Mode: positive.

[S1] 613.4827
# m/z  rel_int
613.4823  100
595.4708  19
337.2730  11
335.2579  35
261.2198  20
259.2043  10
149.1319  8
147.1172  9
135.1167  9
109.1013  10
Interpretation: Ion C39H65O5+, likely [M+H]+ of C39H64O5; structure open. Likely class: Glycerolipids. It comes off at 586 s.
Peak assignments: 109.1013 C8H13+ | 135.1167 C10H15+ | 147.1172 C11H15+ | 149.1319 C11H17+ | 335.2579 C21H35O3+ | 337.2730 C21H37O3+ | 595.4708 C39H63O4+ | 613.4823 precursor

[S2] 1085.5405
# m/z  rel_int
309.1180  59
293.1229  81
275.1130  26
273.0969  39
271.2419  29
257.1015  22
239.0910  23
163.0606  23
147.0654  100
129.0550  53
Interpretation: C50H84O25, seen as [M+H]+. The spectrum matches Capsianoside ii, C=CC(C)(CCC=C(C)CCC=C(C)CCC=C(C)COC1OC(C)C(O)C(OC2OC(COC3OC(C)C(O)C(O)C3O)C(O)C(O)C2O)C1O)OC1OC(CO)C(O)C(O)C1OC1OC(CO)C(O)C(O)C1O (MSI level 2). A positional isomer or stereoisomer could give the same spectrum. (Prenol lipids). It comes off at 279 s.
Peak assignments: 129.0550 C6H9O3+ | 147.0654 C6H11O4+ | 163.0606 C6H11O5+ | 239.0910 C12H15O5+ | 257.1015 C12H17O6+ | 271.2419 C20H31+ | 273.0969 C12H17O7+ | 275.1130 C12H19O7+ | 293.1229 C12H21O8+ | 309.1180 C12H21O9+

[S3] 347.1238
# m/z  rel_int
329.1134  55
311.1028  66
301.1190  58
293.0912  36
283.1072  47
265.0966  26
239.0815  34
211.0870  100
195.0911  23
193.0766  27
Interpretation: Ion C17H19N2O6+, likely [M+H]+ of C17H18N2O6; structure open. It comes off at 179 s.
Structure candidates for C17H18N2O6 [M+H]+, most likely first: O=C(O)c1cc2c([nH]c3ccccc32)c(C(O)CC(O)C(O)CO)n1 (in silico) (0.14) | not listed (0.86)
Peak assignments: 193.0766 C13H9N2+ | 195.0911 C13H11N2+ | 211.0870 C13H11N2O+ | 239.0815 C14H11N2O2+ | 265.0966 C16H13N2O2+ | 283.1072 C16H15N2O3+ | 301.1190 C16H17N2O4+ | 311.1028 C17H15N2O4+ | 329.1134 C17H17N2O5+

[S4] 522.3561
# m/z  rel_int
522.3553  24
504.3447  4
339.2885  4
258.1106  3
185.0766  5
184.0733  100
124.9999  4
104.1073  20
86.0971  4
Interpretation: Level 3: LPC 18:1 | C26H52NO7P | [M+H]+. It comes off at 408 s.
Peak assignments: 104.1073 C5H14NO+ | 124.9999 C2H6O4P+ | 184.0733 C5H15NO4P+ | 339.2885 C21H39O3+ | 504.3447 C26H51NO6P+ | 522.3553 precursor

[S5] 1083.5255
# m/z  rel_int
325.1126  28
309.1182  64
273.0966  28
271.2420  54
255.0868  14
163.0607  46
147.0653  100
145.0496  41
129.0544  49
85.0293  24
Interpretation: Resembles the [M+H-H2O]+ spectrum of Capsianoside ii (C=CC(C)(CCC=C(C)CCC=C(C)CCC=C(C)COC1OC(C)C(O)C(OC2OC(COC3OC(C)C(O)C(O)C3O)C(O)C(O)C2O)C1O)OC1OC(CO)C(O)C(O)C1OC1OC(CO)C(O)C(O)C1O, m/z 1067.5269); the precursor differs by +O. That gives C50H83O25+. The link is tentative. It comes off at 265 s.
Peak assignments: 85.0293 C4H5O2+ | 129.0544 C6H9O3+ | 145.0496 C6H9O4+ | 147.0653 C6H11O4+ | 163.0607 C6H11O5+ | 255.0868 C12H15O6+ | 271.2420 C20H31+ | 273.0966 C12H17O7+ | 309.1182 C12H21O9+ | 325.1126 C12H21O10+

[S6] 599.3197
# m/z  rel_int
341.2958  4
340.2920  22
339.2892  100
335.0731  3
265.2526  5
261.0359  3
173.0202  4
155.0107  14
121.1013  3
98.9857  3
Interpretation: Ion C27H52O12P+, likely [M+H]+ of C27H51O12P; structure open. Likely class: Glycerophospholipids. It comes off at 401 s.
Peak assignments: 155.0107 C3H8O5P+ | 265.2526 C18H33O+ | 339.2892 C21H39O3+

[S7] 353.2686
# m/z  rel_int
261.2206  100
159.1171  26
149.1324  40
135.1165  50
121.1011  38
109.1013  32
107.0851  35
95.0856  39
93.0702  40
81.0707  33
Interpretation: The ion is C21H37O4+. Likely class: Fatty Acyls. It comes off at 390 s.
Peak assignments: 81.0707 C6H9+ | 93.0702 C7H9+ | 95.0856 C7H11+ | 107.0851 C8H11+ | 109.1013 C8H13+ | 121.1011 C9H13+ | 135.1165 C10H15+ | 149.1324 C11H17+ | 159.1171 C12H15+ | 261.2206 C18H29O+

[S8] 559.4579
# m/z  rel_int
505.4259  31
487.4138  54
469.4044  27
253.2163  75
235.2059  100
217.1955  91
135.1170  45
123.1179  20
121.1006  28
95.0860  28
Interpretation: Ion C32H63O7+, likely [M+H]+ of C32H62O7; structure open. It comes off at 418 s.
Structure candidates for C32H62O7 [M+H]+, most likely first: O=C(O)CCCCCCCCC(O)CCCCCCOC(=O)CCCCCCCCC(O)CCCCCCO (0.17) | O=C(O)CCCCCCCCC(CCCCCCO)OC(=O)CCCCCCCCC(O)CCCCCCO (0.06) | not listed (0.77)
Peak assignments: 95.0860 C7H11+ | 121.1006 C9H13+ | 123.1179 C9H15+ | 135.1170 C10H15+ | 217.1955 C16H25+ | 235.2059 C16H27O+ | 253.2163 C16H29O2+ | 469.4044 C32H53O2+ | 487.4138 C32H55O3+ | 505.4259 C32H57O4+

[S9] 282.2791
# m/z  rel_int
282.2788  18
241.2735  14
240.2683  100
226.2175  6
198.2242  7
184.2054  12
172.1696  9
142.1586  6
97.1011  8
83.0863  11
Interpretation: The ion is C18H36NO+. It comes off at 482 s.
Structure candidates for C18H35NO [M+H]+, most likely first: CCCCCCC=CCCCCCCCCNC(C)=O (in silico) (0.16) | not listed (0.84)
Peak assignments: 83.0863 C6H11+ | 97.1011 C7H13+ | 142.1586 C9H20N+ | 172.1696 C10H22NO+ | 184.2054 C12H26N+ | 226.2175 C14H28NO+ | 240.2683 C16H34N+ | 282.2788 precursor

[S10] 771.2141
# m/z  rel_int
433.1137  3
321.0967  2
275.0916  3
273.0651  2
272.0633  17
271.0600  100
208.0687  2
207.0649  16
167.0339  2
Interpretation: The ion is C37H39O18+. Likely class: Flavonoids. It comes off at 239 s.
Peak assignments: 207.0649 C11H11O4+ | 271.0600 C15H11O5+

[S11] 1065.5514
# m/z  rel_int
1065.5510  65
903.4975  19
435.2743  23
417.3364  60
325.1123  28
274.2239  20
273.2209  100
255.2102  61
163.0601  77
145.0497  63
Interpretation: The ion is C51H85O23+. Likely class: Steroids and steroid derivatives. It comes off at 251 s.
Peak assignments: 145.0497 C6H9O4+ | 163.0601 C6H11O5+ | 255.2102 C19H27+ | 273.2209 C19H29O+ | 325.1123 C12H21O10+ | 417.3364 C27H45O3+ | 435.2743 C25H39O6+ | 903.4975 C45H75O18+ | 1065.5510 precursor

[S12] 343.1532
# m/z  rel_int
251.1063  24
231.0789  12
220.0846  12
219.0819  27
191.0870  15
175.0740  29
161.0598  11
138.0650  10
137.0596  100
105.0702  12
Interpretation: No confident match or formula. It comes off at 243 s.

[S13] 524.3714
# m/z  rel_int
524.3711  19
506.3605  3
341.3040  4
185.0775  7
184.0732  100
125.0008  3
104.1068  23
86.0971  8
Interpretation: [M+H]+ of LPC 18:0, C26H54NO7P (rule-based lipid annotation). It comes off at 437 s.
Peak assignments: 86.0971 C5H12N+ | 104.1068 C5H14NO+ | 184.0732 C5H15NO4P+ | 524.3711 precursor

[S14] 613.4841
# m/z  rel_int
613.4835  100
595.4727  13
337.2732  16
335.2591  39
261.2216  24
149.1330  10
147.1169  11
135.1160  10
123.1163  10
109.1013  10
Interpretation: Ion C39H65O5+, likely [M+H]+ of C39H64O5; structure open. Likely class: Glycerolipids. It comes off at 552 s.
Peak assignments: 109.1013 C8H13+ | 123.1163 C9H15+ | 147.1169 C11H15+ | 149.1330 C11H17+ | 261.2216 C18H29O+ | 335.2591 C21H35O3+ | 337.2732 C21H37O3+ | 595.4727 C39H63O4+ | 613.4835 precursor

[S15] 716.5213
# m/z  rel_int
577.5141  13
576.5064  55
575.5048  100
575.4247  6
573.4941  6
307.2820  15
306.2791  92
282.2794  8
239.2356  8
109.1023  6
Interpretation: phosphatidylethanolamine; PE 34:2; C39H74NO8P; [M+H]+. It comes off at 541 s.
Peak assignments: 109.1023 C8H13+ | 282.2794 C18H36NO+ | 306.2791 C20H36NO+ | 575.5048 C37H67O4+

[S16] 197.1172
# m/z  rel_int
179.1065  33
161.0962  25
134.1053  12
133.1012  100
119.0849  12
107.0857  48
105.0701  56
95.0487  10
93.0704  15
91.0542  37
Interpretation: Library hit: Loliolide; C11H16O3; [M+H]+; CC1(C)CC(O)CC2(C)OC(=O)C=C12. Class: Benzofurans. It comes off at 216 s.
Peak assignments: 91.0542 C7H7+ | 93.0704 C7H9+ | 95.0487 C6H7O+ | 105.0701 C8H9+ | 107.0857 C8H11+ | 119.0849 C9H11+ | 133.1012 C10H13+ | 161.0962 C11H13O+ | 179.1065 C11H15O2+

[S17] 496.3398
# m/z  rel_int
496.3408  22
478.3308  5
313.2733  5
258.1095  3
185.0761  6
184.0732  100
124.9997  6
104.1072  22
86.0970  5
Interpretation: lysophosphatidylcholine; LPC 16:0; C24H50NO7P; [M+H]+. It comes off at 398 s.
Peak assignments: 86.0970 C5H12N+ | 104.1072 C5H14NO+ | 124.9997 C2H6O4P+ | 184.0732 C5H15NO4P+ | 313.2733 C19H37O3+ | 478.3308 C24H49NO6P+ | 496.3408 precursor

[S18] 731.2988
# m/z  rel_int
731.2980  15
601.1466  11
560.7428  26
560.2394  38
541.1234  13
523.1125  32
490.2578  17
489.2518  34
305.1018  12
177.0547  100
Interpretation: Unassigned. It comes off at 288 s.

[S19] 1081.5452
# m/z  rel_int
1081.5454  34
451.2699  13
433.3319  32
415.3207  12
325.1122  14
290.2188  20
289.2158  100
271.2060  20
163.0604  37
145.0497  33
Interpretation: The ion is C51H85O24+. Likely class: Steroids and steroid derivatives. It comes off at 233 s.
Peak assignments: 145.0497 C6H9O4+ | 163.0604 C6H11O5+ | 271.2060 C19H27O+ | 289.2158 C19H29O2+ | 325.1122 C12H21O10+ | 415.3207 C27H43O3+ | 433.3319 C27H45O4+ | 451.2699 C25H39O7+ | 1081.5454 precursor

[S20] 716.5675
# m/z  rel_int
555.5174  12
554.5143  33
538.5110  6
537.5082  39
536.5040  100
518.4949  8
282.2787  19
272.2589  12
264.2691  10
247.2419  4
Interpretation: Ion C40H78NO9+, likely [M+H]+ of C40H77NO9; structure open. Likely class: Sphingolipids. It comes off at 583 s.
Peak assignments: 247.2419 C18H31+ | 264.2691 C18H34N+ | 272.2589 C16H34NO2+ | 282.2787 C18H36NO+ | 518.4949 C34H64NO2+ | 536.5040 C34H66NO3+ | 554.5143 C34H68NO4+

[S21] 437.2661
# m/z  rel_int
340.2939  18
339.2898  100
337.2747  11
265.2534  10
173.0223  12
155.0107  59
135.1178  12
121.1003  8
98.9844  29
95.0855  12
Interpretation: C21H41O7P, [M+H]+: LPA 18:1 or an isomer (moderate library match). Class: lysophosphatidic acid. It comes off at 440 s.
Peak assignments: 95.0855 C7H11+ | 98.9844 H4O4P+ | 135.1178 C10H15+ | 155.0107 C3H8O5P+ | 265.2534 C18H33O+ | 339.2898 C21H39O3+

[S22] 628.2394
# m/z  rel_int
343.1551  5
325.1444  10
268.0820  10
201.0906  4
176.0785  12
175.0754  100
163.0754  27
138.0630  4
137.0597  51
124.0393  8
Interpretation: The ion is C32H38NO12+. It comes off at 220 s.
Peak assignments: 124.0393 C6H6NO2+ | 137.0597 C8H9O2+ | 163.0754 C10H11O2+ | 175.0754 C11H11O2+ | 268.0820 C12H14NO6+ | 325.1444 C20H21O4+ | 343.1551 C20H23O5+

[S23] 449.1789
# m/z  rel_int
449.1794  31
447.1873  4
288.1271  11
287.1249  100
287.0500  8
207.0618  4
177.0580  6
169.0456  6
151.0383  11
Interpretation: Ion C21H30NaO9+, likely [M+Na]+ of C21H30O9; structure open. It comes off at 218 s.
Peak assignments: 151.0383 C8H7O3+ | 287.1249 C15H20NaO4+ | 449.1794 precursor

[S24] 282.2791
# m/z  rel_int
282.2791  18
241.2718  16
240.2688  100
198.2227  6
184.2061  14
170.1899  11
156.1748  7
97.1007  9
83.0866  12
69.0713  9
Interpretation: The ion is C18H36NO+. It comes off at 485 s.
Structure candidates for C18H35NO [M+H]+, most likely first: CCCCCCC=CCCCCCCCCNC(C)=O (in silico) (0.16) | not listed (0.84)
Peak assignments: 83.0866 C6H11+ | 97.1007 C7H13+ | 156.1748 C10H22N+ | 170.1899 C11H24N+ | 184.2061 C12H26N+ | 198.2227 C13H28N+ | 240.2688 C16H34N+ | 282.2791 precursor

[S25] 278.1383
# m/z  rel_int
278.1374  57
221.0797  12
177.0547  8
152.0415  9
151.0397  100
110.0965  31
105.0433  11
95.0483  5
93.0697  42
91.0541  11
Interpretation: Tentative: Convolidine (C15H19NO4, [M+H]+), COc1cc(C(=O)OC2CC3CCC(C2)N3)ccc1O, or a close isomer. Compound class: Benzenoids > Benzene and substituted derivatives. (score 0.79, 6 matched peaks). It comes off at 185 s.
Peak assignments: 91.0541 C7H7+ | 93.0697 C7H9+ | 110.0965 C7H12N+ | 151.0397 C8H7O3+ | 278.1374 precursor

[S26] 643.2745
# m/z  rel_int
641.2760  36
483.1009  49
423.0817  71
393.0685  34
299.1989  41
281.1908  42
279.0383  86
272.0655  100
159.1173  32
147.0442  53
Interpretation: Formula C32H35FN10O2S ([M+H]+), rings plus double bonds: 20. No structure assigned. It comes off at 262 s.
Peak assignments: 272.0655 C14H11FN3S+ | 423.0817 C23H12FN6S+ | 483.1009 C23H14FN9OS+•

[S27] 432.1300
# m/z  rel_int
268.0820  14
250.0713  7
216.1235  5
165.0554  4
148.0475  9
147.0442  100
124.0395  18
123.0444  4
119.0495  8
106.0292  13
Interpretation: Ion C21H22NO9+, likely [M+H]+ of C21H21NO9; structure open. It comes off at 218 s.
Structure candidates for C21H21NO9 [M+H]+, most likely first: O=C(C=Cc1ccc(O)cc1)OC1OC(COC(=O)c2cccnc2)C(O)C(O)C1O (in silico) (0.15) | O=C(C=Cc1ccc(O)cc1)OCC1OC(OC(=O)c2cccnc2)C(O)C(O)C1O (in silico) (0.04) | not listed (0.81)
Peak assignments: 106.0292 C6H4NO+ | 119.0495 C8H7O+ | 123.0444 C7H7O2+ | 124.0395 C6H6NO2+ | 147.0442 C9H7O2+ | 250.0713 C12H12NO5+ | 268.0820 C12H14NO6+

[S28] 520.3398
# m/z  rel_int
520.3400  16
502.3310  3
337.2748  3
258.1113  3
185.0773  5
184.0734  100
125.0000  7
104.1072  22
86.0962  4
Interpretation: Lipid: LPC 18:2 (C26H50NO7P, [M+H]+). Double-bond position and branching are not determined. It comes off at 388 s.
Peak assignments: 104.1072 C5H14NO+ | 125.0000 C2H6O4P+ | 184.0734 C5H15NO4P+ | 520.3400 precursor

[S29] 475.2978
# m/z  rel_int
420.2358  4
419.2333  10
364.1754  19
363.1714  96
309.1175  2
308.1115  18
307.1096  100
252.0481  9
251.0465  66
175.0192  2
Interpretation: Ion C28H44O4P+, likely [M+H]+ of C28H43O4P; structure open. Likely class: Organic phosphoric acids and derivatives. It comes off at 489 s.
Structure candidates for C28H43O4P [M+H]+, most likely first: bis(2,4-ditert-butylphenyl) hydrogen phosphate, CC(C)(C)c1ccc(OP(=O)(O)Oc2ccc(C(C)(C)C)cc2C(C)(C)C)c(C(C)(C)C)c1 (0.30) | bis(2,6-ditert-butylphenyl) hydrogen phosphate, CC(C)(C)c1cccc(C(C)(C)C)c1OP(=O)(O)Oc1c(C(C)(C)C)cccc1C(C)(C)C (0.07) | CC(C)(C)CC(C)(C)c1ccc(OP(=O)(O)Oc2ccc(C(C)(C)CC(C)(C)C)cc2)cc1 (0.04) | bis(3,5-ditert-butylphenyl) hydrogen phosphate, CC(C)(C)c1cc(OP(=O)(O)Oc2cc(C(C)(C)C)cc(C(C)(C)C)c2)cc(C(C)(C)C)c1 (0.03) | not listed (0.56)
Peak assignments: 251.0465 C12H12O4P+ | 307.1096 C16H20O4P+ | 363.1714 C20H28O4P+

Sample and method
Source given for the study: food metagenome
Instrument: maXis
Preparation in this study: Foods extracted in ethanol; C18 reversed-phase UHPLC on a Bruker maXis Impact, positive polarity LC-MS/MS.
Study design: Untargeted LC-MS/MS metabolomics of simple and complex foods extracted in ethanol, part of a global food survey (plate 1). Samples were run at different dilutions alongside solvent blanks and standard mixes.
Run details: method: C18 RP-UHPLC, positive mode, maXis Impact; extract: ethanol; dose: 10x dilution; material: food
Title: FOOD Project - Plate 1
